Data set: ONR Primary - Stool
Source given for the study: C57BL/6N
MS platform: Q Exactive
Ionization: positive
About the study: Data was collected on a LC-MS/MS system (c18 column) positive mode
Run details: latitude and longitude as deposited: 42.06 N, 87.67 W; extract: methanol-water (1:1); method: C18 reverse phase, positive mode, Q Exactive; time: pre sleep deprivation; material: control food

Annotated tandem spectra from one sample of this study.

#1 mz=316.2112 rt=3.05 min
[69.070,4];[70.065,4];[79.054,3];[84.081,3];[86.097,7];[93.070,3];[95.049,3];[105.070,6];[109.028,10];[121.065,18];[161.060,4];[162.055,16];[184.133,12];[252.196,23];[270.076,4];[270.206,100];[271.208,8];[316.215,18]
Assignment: Likely formula C16H29NO5 ([M+H]+, ion C16H30NO5+). Likely class: Carboxylic acids and derivatives.
Annotated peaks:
  69.070 = C5H9+
  86.097 = C5H12N+
  105.070 = C8H9+
  109.028 = C6H5O2+
  121.065 = C8H9O+ loss of C8H21NO4
  162.055 = C9H8NO2+ loss of C7H22O3
  184.133 = C10H18NO2+ loss of C6H12O3
  252.196 = C15H26NO2+ loss of CH2O2 + H2O
  270.206 = C15H28NO3+ loss of CH2O2
  316.215 = C16H30NO5+ precursor

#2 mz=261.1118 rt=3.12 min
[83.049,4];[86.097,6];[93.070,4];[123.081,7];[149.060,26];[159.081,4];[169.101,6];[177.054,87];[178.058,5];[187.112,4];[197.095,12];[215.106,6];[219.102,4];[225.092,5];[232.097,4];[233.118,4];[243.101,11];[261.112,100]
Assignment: The ion is C15H17O4+.
Annotated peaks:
  83.049 = C5H7O+ loss of C10H10O3
  93.070 = C7H9+ loss of C8H8O4
  123.081 = C8H11O+ loss of C7H6O3
  149.060 = C9H9O2+ loss of C6H8O2
  159.081 = C11H11O+ loss of C4H6O3
  169.101 = C13H13+ loss of C2H4O4
  177.054 = C10H9O3+ loss of C5H8O
  187.112 = C13H15O+ loss of C2H2O3
  197.095 = C14H13O+ loss of CH2O2 + H2O
  215.106 = C14H15O2+ loss of CH2O2
  219.102 = C13H15O3+ loss of C2H2O
  225.092 = C15H13O2+ loss of 2 H2O
  233.118 = C14H17O3+ loss of CO
  243.101 = C15H15O3+ loss of H2O
  261.112 = C15H17O4+ precursor

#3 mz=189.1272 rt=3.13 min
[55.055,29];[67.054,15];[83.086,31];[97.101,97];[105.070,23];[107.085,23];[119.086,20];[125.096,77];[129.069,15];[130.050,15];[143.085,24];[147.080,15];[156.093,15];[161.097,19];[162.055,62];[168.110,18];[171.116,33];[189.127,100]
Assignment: The ion is C13H17O+.
Annotated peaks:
  55.055 = C4H7+ loss of C9H10O
  67.054 = C5H7+ loss of C8H10O
  83.086 = C6H11+ loss of C7H6O
  97.101 = C7H13+ loss of C6H4O
  105.070 = C8H9+ loss of C5H8O
  107.085 = C8H11+ loss of C5H6O
  119.086 = C9H11+ loss of C4H6O
  125.096 = C8H13O+ loss of C5H4
  129.069 = C10H9+ loss of C3H8O
  143.085 = C11H11+ loss of C2H6O
  147.080 = C10H11O+ loss of C3H6
  156.093 = C12H12+•
  161.097 = C11H13O+ loss of C2H4
  171.116 = C13H15+ loss of H2O
  189.127 = C13H17O+ precursor

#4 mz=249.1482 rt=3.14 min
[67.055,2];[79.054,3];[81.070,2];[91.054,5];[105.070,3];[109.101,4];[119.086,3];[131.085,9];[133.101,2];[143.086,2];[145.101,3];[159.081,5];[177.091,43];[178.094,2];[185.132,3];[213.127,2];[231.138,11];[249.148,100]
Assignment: Likely formula C15H20O3 ([M+H]+, ion C15H21O3+).
Annotated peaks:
  67.055 = C5H7+ loss of C10H14O3
  79.054 = C6H7+ loss of C9H14O3
  81.070 = C6H9+ loss of C9H12O3
  91.054 = C7H7+ loss of C8H14O3
  105.070 = C8H9+ loss of C7H12O3
  109.101 = C8H13+ loss of C7H8O3
  119.086 = C9H11+ loss of C6H10O3
  131.085 = C10H11+ loss of C5H10O3
  133.101 = C10H13+ loss of C5H8O3
  143.086 = C11H11+ loss of C4H10O3
  145.101 = C11H13+ loss of C4H8O3
  159.081 = C11H11O+ loss of C4H10O2
  177.091 = C11H13O2+ loss of C4H8O
  185.132 = C14H17+ loss of CH2O2 + H2O
  213.127 = C15H17O+ loss of 2 H2O
  231.138 = C15H19O2+ loss of H2O
  249.148 = C15H21O3+ precursor

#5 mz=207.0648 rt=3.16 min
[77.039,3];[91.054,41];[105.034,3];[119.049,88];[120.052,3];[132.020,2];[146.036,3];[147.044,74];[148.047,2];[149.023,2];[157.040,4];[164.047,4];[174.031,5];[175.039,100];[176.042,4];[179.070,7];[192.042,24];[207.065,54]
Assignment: The ion is C11H11O4+. Likely class: Cinnamic acids and derivatives.
Annotated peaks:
  91.054 = C7H7+ loss of C4H4O4
  119.049 = C8H7O+ loss of C3H4O3
  147.044 = C9H7O2+ loss of C2H4O2
  175.039 = C10H7O3+ loss of CH4O
  179.070 = C10H11O3+ loss of CO
  192.042 = C10H8O4+•
  207.065 = C11H11O4+ precursor

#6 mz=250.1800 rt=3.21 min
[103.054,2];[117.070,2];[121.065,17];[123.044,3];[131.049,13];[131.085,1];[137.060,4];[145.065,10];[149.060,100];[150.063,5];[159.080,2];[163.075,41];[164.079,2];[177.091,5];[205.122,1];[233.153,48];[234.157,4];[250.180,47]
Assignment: The ion is C15H24NO2+.
Annotated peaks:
  121.065 = C8H9O+ loss of C7H15NO
  131.049 = C9H7O+ loss of C6H17NO
  137.060 = C8H9O2+ loss of C7H15N
  149.060 = C9H9O2+ loss of C6H15N
  163.075 = C10H11O2+ loss of C5H13N
  177.091 = C11H13O2+ loss of C4H11N
  233.153 = C15H21O2+ loss of NH3
  250.180 = C15H24NO2+ precursor

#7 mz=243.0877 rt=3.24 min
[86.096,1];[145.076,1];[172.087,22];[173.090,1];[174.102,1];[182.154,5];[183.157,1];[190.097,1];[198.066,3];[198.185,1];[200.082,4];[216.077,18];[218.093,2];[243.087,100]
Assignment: Neutral formula C12H10N4O2 ([M+H]+); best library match lumichrome, SMILES Cc1cc2nc3[nH]c(=O)[nH]c(=O)c3nc2cc1C. (Organoheterocyclic compounds > Pteridines and derivatives).
Annotated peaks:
  172.087 = C10H10N3+ loss of C2HNO2
  198.066 = C11H8N3O+ loss of CH3NO
  200.082 = C11H10N3O+ loss of HNCO
  216.077 = C11H10N3O2+ loss of HCN
  243.087 = C12H11N4O2+ precursor

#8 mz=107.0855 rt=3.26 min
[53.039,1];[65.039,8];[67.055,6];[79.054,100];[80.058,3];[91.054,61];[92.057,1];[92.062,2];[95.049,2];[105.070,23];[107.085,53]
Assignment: The ion is C8H11+.
Annotated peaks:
  65.039 = C5H5+ loss of C3H6
  67.055 = C5H7+ loss of C3H4
  79.054 = C6H7+ loss of C2H4
  91.054 = C7H7+ loss of CH4
  107.085 = C8H11+ precursor

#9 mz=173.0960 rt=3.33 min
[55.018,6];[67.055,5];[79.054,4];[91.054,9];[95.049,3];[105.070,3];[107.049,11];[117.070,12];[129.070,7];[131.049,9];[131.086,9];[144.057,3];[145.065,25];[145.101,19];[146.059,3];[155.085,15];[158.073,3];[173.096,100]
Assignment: The ion is C12H13O+.
Annotated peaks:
  55.018 = C3H3O+ loss of C9H10
  67.055 = C5H7+ loss of C7H6O
  79.054 = C6H7+ loss of C6H6O
  91.054 = C7H7+ loss of C5H6O
  95.049 = C6H7O+ loss of C6H6
  105.070 = C8H9+ loss of C4H4O
  107.049 = C7H7O+ loss of C5H6
  117.070 = C9H9+ loss of C3H4O
  129.070 = C10H9+ loss of C2H4O
  131.049 = C9H7O+ loss of C3H6
  131.086 = C10H11+ loss of C2H2O
  144.057 = C10H8O+•
  145.065 = C10H9O+ loss of C2H4
  145.101 = C11H13+ loss of CO
  155.085 = C12H11+ loss of H2O
  158.073 = C11H10O+•
  173.096 = C12H13O+ precursor

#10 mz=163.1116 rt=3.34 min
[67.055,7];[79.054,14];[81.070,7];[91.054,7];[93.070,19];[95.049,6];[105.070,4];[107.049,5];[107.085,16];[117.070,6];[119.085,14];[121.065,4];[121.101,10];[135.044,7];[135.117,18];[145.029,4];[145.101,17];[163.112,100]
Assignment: The ion is C11H15O+.
Annotated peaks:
  67.055 = C5H7+ loss of C6H8O
  79.054 = C6H7+ loss of C5H8O
  81.070 = C6H9+ loss of C5H6O
  91.054 = C7H7+ loss of C4H8O
  93.070 = C7H9+ loss of C4H6O
  95.049 = C6H7O+ loss of C5H8
  105.070 = C8H9+ loss of C3H6O
  107.049 = C7H7O+ loss of C4H8
  107.085 = C8H11+ loss of C3H4O
  117.070 = C9H9+ loss of C2H6O
  119.085 = C9H11+ loss of C2H4O
  121.065 = C8H9O+ loss of C3H6
  121.101 = C9H13+ loss of C2H2O
  135.117 = C10H15+ loss of CO
  145.101 = C11H13+ loss of H2O
  163.112 = C11H15O+ precursor

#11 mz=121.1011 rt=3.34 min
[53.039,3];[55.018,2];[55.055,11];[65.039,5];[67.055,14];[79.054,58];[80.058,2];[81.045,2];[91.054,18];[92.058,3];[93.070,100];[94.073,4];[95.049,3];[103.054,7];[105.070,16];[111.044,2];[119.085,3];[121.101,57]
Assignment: The ion is C9H13+.
Annotated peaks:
  55.055 = C4H7+ loss of C5H6
  65.039 = C5H5+ loss of C4H8
  67.055 = C5H7+ loss of C4H6
  79.054 = C6H7+ loss of C3H6
  91.054 = C7H7+ loss of C2H6
  93.070 = C7H9+ loss of C2H4
  105.070 = C8H9+ loss of CH4
  121.101 = C9H13+ precursor

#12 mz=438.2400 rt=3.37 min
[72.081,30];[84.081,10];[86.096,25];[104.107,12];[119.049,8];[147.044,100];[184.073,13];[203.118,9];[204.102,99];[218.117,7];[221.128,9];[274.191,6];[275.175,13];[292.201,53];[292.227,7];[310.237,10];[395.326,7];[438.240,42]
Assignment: C25H31N3O4, [M+H]+: Dicoumaroyl Spermidine or an isomer (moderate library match). O=C(C=Cc1ccc(O)cc1)NCCCCNCCCNC(=O)C=Cc1ccc(O)cc1. Compound class: Benzene and substituted derivatives.
Annotated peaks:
  72.081 = C4H10N+
  119.049 = C8H7O+
  147.044 = C9H7O2+
  203.118 = C12H15N2O+
  204.102 = C12H14NO2+
  221.128 = C12H17N2O2+
  274.191 = C16H24N3O+ loss of C9H8O3
  275.175 = C16H23N2O2+ loss of C9H9NO2
  292.201 = C16H26N3O2+ loss of C9H6O2
  438.240 = C25H32N3O4+ precursor

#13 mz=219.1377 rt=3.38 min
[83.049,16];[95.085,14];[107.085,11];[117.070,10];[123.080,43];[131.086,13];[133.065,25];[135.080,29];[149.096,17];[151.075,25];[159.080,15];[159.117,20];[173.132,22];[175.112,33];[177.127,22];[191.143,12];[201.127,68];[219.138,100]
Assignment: The ion is C14H19O2+.
Annotated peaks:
  83.049 = C5H7O+ loss of C9H12O
  95.085 = C7H11+ loss of C7H8O2
  107.085 = C8H11+ loss of C6H8O2
  117.070 = C9H9+ loss of C5H10O2
  123.080 = C8H11O+ loss of C6H8O
  131.086 = C10H11+ loss of C4H8O2
  133.065 = C9H9O+ loss of C5H10O
  135.080 = C9H11O+ loss of C5H8O
  149.096 = C10H13O+ loss of C4H6O
  151.075 = C9H11O2+ loss of C5H8
  159.080 = C11H11O+ loss of C3H8O
  159.117 = C12H15+ loss of C2H4O2
  173.132 = C13H17+ loss of CH2O2
  175.112 = C12H15O+ loss of C2H4O
  177.127 = C12H17O+ loss of C2H2O
  191.143 = C13H19O+ loss of CO
  201.127 = C14H17O+ loss of H2O
  219.138 = C14H19O2+ precursor

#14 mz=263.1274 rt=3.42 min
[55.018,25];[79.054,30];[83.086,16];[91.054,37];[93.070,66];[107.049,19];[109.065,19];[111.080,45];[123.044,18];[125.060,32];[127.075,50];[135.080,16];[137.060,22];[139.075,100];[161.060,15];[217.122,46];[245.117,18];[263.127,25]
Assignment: The ion is C15H19O4+.
Annotated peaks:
  55.018 = C3H3O+
  79.054 = C6H7+ loss of C9H12O4
  83.086 = C6H11+ loss of C9H8O4
  91.054 = C7H7+ loss of C8H12O4
  93.070 = C7H9+ loss of C8H10O4
  107.049 = C7H7O+ loss of C8H12O3
  109.065 = C7H9O+ loss of C8H10O3
  111.080 = C7H11O+ loss of C8H8O3
  123.044 = C7H7O2+ loss of C8H12O2
  125.060 = C7H9O2+ loss of C8H10O2
  127.075 = C7H11O2+ loss of C8H8O2
  135.080 = C9H11O+ loss of C6H8O3
  137.060 = C8H9O2+ loss of C7H10O2
  139.075 = C8H11O2+ loss of C7H8O2
  161.060 = C10H9O2+ loss of C5H10O2
  217.122 = C14H17O2+ loss of CH2O2
  245.117 = C15H17O3+ loss of H2O
  263.127 = C15H19O4+ precursor

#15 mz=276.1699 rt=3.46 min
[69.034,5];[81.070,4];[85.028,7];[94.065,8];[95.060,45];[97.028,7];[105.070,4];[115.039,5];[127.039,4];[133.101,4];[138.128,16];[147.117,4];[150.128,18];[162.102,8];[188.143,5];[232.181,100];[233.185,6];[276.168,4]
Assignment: The ion is C15H22N3O2+.
Possible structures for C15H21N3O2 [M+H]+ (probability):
  CCCCCc1cccn1C(Cc1cnc[nH]1)C(=O)O (in silico) (0.12)
  none of these (0.88)
Annotated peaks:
  69.034 = C4H5O+
  85.028 = C4H5O2+ loss of C11H17N3
  94.065 = C6H8N+ loss of C9H14N2O2
  95.060 = C5H7N2+ loss of C10H15NO2
  97.028 = C5H5O2+ loss of C10H17N3
  105.070 = C8H9+ loss of C7H13N3O2
  138.128 = C9H16N+ loss of C6H6N2O2
  147.117 = C11H15+ loss of C4H7N3O2
  150.128 = C10H16N+ loss of C5H6N2O2
  162.102 = C9H12N3+ loss of C6H10O2
  188.143 = C13H18N+ loss of C2H4N2O2
  232.181 = C14H22N3+ loss of CO2
  276.168 = C15H22N3O2+ precursor

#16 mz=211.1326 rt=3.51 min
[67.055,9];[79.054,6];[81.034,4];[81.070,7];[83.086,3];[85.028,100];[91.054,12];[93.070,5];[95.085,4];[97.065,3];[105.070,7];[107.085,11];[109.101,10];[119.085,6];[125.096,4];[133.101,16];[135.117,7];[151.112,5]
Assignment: The ion is C12H19O3+.
Annotated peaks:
  67.055 = C5H7+ loss of C7H12O3
  79.054 = C6H7+ loss of C6H12O3
  81.034 = C5H5O+ loss of C7H14O2
  81.070 = C6H9+ loss of C6H10O3
  85.028 = C4H5O2+ loss of C8H14O
  91.054 = C7H7+ loss of C5H12O3
  93.070 = C7H9+ loss of C5H10O3
  105.070 = C8H9+ loss of C4H10O3
  107.085 = C8H11+ loss of C4H8O3
  109.101 = C8H13+ loss of C4H6O3
  119.085 = C9H11+ loss of C3H8O3
  125.096 = C8H13O+ loss of C4H6O2
  133.101 = C10H13+ loss of C2H6O3
  135.117 = C10H15+ loss of C2H4O3
  151.112 = C10H15O+ loss of C2H4O2

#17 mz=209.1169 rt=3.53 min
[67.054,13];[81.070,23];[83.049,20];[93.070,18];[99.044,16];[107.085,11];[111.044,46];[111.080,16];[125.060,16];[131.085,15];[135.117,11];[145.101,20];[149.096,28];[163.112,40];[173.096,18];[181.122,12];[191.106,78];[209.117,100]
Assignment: The ion is C12H17O3+.
Annotated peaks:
  67.054 = C5H7+ loss of C7H10O3
  81.070 = C6H9+ loss of C6H8O3
  83.049 = C5H7O+ loss of C7H10O2
  93.070 = C7H9+ loss of C5H8O3
  99.044 = C5H7O2+ loss of C7H10O
  107.085 = C8H11+ loss of C4H6O3
  111.044 = C6H7O2+ loss of C6H10O
  111.080 = C7H11O+ loss of C5H6O2
  125.060 = C7H9O2+ loss of C5H8O
  131.085 = C10H11+ loss of C2H6O3
  135.117 = C10H15+ loss of C2H2O3
  145.101 = C11H13+ loss of CH2O2 + H2O
  149.096 = C10H13O+ loss of C2H4O2
  163.112 = C11H15O+ loss of CH2O2
  173.096 = C12H13O+ loss of 2 H2O
  181.122 = C11H17O2+ loss of CO
  191.106 = C12H15O2+ loss of H2O
  209.117 = C12H17O3+ precursor

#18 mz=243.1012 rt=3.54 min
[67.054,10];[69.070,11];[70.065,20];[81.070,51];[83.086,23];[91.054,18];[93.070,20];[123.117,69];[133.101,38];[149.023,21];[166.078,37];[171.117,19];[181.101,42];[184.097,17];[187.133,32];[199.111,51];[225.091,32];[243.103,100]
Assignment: Formula only (level 4): ion C15H15O3+; adduct uncertain.
Annotated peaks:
  67.054 = C5H7+ loss of C10H8O3
  69.070 = C5H9+ loss of C10H6O3
  81.070 = C6H9+ loss of C9H6O3
  91.054 = C7H7+ loss of C8H8O3
  93.070 = C7H9+ loss of C8H6O3
  149.023 = C8H5O3+ loss of C7H10
  166.078 = C13H10+•
  171.117 = C13H15+ loss of C2O3
  181.101 = C14H13+ loss of CH2O3
  199.111 = C14H15O+ loss of CO2
  225.091 = C15H13O2+ loss of H2O
  243.103 = C15H15O3+ precursor

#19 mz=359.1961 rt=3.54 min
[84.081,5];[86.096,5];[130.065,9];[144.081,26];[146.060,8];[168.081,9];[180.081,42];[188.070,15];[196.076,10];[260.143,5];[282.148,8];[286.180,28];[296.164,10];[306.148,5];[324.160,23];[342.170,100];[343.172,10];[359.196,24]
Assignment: Likely formula C20H26N2O4 ([M+H]+, ion C20H27N2O4+).
Possible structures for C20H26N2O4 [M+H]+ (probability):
  O=C(O)CCCCCCCC1NC(C(=O)O)Cc2c1[nH]c1ccccc21 (in silico) (0.17)
  none of these (0.83)
Annotated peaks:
  84.081 = C5H10N+
  86.096 = C5H12N+
  130.065 = C9H8N+
  144.081 = C10H10N+
  146.060 = C9H8NO+
  168.081 = C12H10N+ loss of C8H17NO4
  180.081 = C13H10N+ loss of C7H17NO4
  188.070 = C11H10NO2+ loss of C9H17NO2
  196.076 = C13H10NO+ loss of C7H17NO3
  260.143 = C19H18N+ loss of CH9NO4
  282.148 = C18H20NO2+ loss of C2H7NO2
  286.180 = C18H24NO2+ loss of C2H3NO2
  296.164 = C19H22NO2+ loss of CH5NO2
  306.148 = C20H20NO2+ loss of 2 H2O + NH3
  324.160 = C20H22NO3+ loss of H2O + NH3
  342.170 = C20H24NO4+ loss of NH3
  359.196 = C20H27N2O4+ precursor

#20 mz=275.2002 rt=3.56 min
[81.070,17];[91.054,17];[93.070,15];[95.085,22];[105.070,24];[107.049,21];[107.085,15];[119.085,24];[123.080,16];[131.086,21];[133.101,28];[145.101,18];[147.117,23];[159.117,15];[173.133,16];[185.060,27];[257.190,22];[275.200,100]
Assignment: The ion is C18H27O2+. Likely class: Fatty Acyls.
Annotated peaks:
  81.070 = C6H9+ loss of C12H18O2
  91.054 = C7H7+ loss of C11H20O2
  93.070 = C7H9+ loss of C11H18O2
  95.085 = C7H11+ loss of C11H16O2
  105.070 = C8H9+ loss of C10H18O2
  107.049 = C7H7O+ loss of C11H20O
  107.085 = C8H11+ loss of C10H16O2
  119.085 = C9H11+ loss of C9H16O2
  123.080 = C8H11O+ loss of C10H16O
  131.086 = C10H11+ loss of C8H16O2
  133.101 = C10H13+ loss of C8H14O2
  145.101 = C11H13+ loss of C7H14O2
  147.117 = C11H15+ loss of C7H12O2
  159.117 = C12H15+ loss of C6H12O2
  173.133 = C13H17+ loss of C5H10O2
  257.190 = C18H25O+ loss of H2O
  275.200 = C18H27O2+ precursor

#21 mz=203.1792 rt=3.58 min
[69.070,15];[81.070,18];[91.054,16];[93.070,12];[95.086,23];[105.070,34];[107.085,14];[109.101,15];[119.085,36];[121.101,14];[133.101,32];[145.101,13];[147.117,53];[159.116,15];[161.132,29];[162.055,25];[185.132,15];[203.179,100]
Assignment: The ion is C15H23+.
Annotated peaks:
  69.070 = C5H9+ loss of C10H14
  81.070 = C6H9+ loss of C9H14
  91.054 = C7H7+ loss of C8H16
  93.070 = C7H9+ loss of C8H14
  95.086 = C7H11+ loss of C8H12
  105.070 = C8H9+ loss of C7H14
  107.085 = C8H11+ loss of C7H12
  109.101 = C8H13+ loss of C7H10
  119.085 = C9H11+ loss of C6H12
  121.101 = C9H13+ loss of C6H10
  133.101 = C10H13+ loss of C5H10
  145.101 = C11H13+ loss of C4H10
  147.117 = C11H15+ loss of C4H8
  159.116 = C12H15+ loss of C3H8
  161.132 = C12H17+ loss of C3H6
  203.179 = C15H23+ precursor

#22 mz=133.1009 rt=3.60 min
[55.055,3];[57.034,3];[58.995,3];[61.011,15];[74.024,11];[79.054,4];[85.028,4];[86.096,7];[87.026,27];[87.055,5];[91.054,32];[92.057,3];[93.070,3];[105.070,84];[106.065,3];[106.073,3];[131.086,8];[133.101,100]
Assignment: The ion is C10H13+.
Annotated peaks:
  79.054 = C6H7+ loss of C4H6
  91.054 = C7H7+ loss of C3H6
  105.070 = C8H9+ loss of C2H4
  133.101 = C10H13+ precursor

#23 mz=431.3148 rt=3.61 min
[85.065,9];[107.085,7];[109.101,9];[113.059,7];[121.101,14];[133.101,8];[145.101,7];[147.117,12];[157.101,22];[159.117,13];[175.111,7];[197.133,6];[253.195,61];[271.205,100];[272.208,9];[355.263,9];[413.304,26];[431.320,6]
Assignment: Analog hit: diosgenin | CC1CCC2(OC1)OC1CC3C4CC=C5CC(O)CCC5(C)C4CCC3(C)C1C2C | [M+H]+ | delta +15.9949 | +O. 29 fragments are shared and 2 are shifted. Likely C27H42O4, observed as [M+H]+. Probably an extra oxygen (hydroxylated or oxidized form); the site is not known. The link is tentative.
Annotated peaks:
  107.085 = C8H11+
  109.101 = C8H13+
  121.101 = C9H13+
  133.101 = C10H13+
  145.101 = C11H13+
  147.117 = C11H15+
  157.101 = C12H13+
  159.117 = C12H15+
  175.111 = C12H15O+
  197.133 = C15H17+
  253.195 = C19H25+ loss of C8H18O4
  271.205 = C19H27O+ loss of C8H16O3
  431.320 = C27H43O4+ precursor

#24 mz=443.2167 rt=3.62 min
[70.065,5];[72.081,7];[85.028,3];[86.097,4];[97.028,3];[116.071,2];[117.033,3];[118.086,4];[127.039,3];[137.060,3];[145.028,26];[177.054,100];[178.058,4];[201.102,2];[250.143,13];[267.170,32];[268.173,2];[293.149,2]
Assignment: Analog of Diferuloyl putrescine (COc1cc(C=CC(=O)NCCCCNC(=O)C=Cc2ccc(O)c(OC)c2)ccc1O); mass difference +2.0157, +H2. 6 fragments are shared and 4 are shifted. Likely C24H30N2O6, observed as [M+H]+. Treat the relationship as a lead only.
Annotated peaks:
  117.033 = C8H5O+
  145.028 = C9H5O2+
  177.054 = C10H9O3+
  250.143 = C14H20NO3+ loss of C10H11NO3
  267.170 = C14H23N2O3+ loss of C10H8O3
  293.149 = C15H21N2O4+ loss of C9H10O2

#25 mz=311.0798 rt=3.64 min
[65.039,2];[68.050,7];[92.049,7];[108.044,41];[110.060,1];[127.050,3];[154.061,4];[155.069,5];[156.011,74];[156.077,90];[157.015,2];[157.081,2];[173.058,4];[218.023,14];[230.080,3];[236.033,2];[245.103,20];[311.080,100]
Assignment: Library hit: Sulfadimethoxine; C12H14N4O4S; [M+H]+; COc1cc(NS(=O)(=O)c2ccc(N)cc2)nc(OC)n1. The isomer Sulfadoxine (COc1ncnc(NS(=O)(=O)c2ccc(N)cc2)c1OC) fits about as well. Class: Benzenoids > Benzene and substituted derivatives.
Annotated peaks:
  65.039 = C5H5+
  92.049 = C6H6N+
  108.044 = C6H6NO+
  110.060 = C6H8NO+
  127.050 = C5H7N2O2+ loss of C7H8N2O2S
  154.061 = C6H8N3O2+ loss of C6H7NO2S
  156.011 = C6H6NO2S+ loss of C6H9N3O2
  156.077 = C6H10N3O2+ loss of C6H5NO2S
  218.023 = C6H8N3O4S+ loss of C6H7N
  245.103 = C12H13N4O2+ loss of H2O2S
  311.080 = C12H15N4O4S+ precursor

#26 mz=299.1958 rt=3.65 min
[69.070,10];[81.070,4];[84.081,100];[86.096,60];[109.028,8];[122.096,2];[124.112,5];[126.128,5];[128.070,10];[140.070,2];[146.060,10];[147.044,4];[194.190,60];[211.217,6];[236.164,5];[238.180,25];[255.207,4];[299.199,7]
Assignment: Tentative composition C15H27N2O4+.
Annotated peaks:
  69.070 = C5H9+
  81.070 = C6H9+
  84.081 = C5H10N+
  86.096 = C5H12N+
  109.028 = C6H5O2+ loss of C9H22N2O2
  124.112 = C8H14N+ loss of C7H13NO4
  126.128 = C8H16N+ loss of C7H11NO4
  128.070 = C6H10NO2+ loss of C9H17NO2
  146.060 = C9H8NO+ loss of C6H19NO3
  194.190 = C13H24N+ loss of C2H3NO4
  211.217 = C13H27N2+ loss of C2O4
  236.164 = C14H22NO2+ loss of CH5NO2
  238.180 = C14H24NO2+ loss of CH3NO2
  255.207 = C14H27N2O2+ loss of CO2
  299.199 = C15H27N2O4+ precursor

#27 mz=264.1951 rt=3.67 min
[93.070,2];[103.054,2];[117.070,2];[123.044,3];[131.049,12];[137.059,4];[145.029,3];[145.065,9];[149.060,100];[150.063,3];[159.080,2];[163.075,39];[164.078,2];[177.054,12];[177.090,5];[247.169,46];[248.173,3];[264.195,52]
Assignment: The ion is C16H26NO2+.
Annotated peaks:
  131.049 = C9H7O+ loss of C7H19NO
  137.059 = C8H9O2+ loss of C8H17N
  145.065 = C10H9O+ loss of C6H17NO
  149.060 = C9H9O2+ loss of C7H17N
  163.075 = C10H11O2+ loss of C6H15N
  177.090 = C11H13O2+ loss of C5H13N
  247.169 = C16H23O2+ loss of NH3
  264.195 = C16H26NO2+ precursor

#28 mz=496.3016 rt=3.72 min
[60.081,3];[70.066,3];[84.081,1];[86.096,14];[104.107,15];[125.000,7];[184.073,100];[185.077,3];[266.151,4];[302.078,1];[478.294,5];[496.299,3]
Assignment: [M+H]+ of PC 15:0, C23H46NO8P.
Annotated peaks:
  86.096 = C5H12N+
  104.107 = C5H14NO+
  125.000 = C2H6O4P+
  184.073 = C5H15NO4P+
  266.151 = C11H25NO4P+
  478.294 = C23H45NO7P+ loss of H2O
  496.299 = C23H47NO8P+ precursor

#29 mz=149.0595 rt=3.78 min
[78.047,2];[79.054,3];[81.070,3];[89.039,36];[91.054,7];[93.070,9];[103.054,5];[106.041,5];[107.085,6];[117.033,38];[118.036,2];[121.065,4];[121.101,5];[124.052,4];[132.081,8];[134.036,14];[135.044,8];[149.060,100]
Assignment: The ion is C9H9O2+.
Annotated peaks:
  79.054 = C6H7+ loss of C3H2O2
  89.039 = C7H5+ loss of C2H4O2
  91.054 = C7H7+ loss of C2H2O2
  93.070 = C7H9+ loss of C2O2
  103.054 = C8H7+ loss of CH2O2
  106.041 = C7H6O+•
  117.033 = C8H5O+ loss of CH4O
  121.065 = C8H9O+ loss of CO
  134.036 = C8H6O2+•
  135.044 = C8H7O2+ loss of CH2
  149.060 = C9H9O2+ precursor
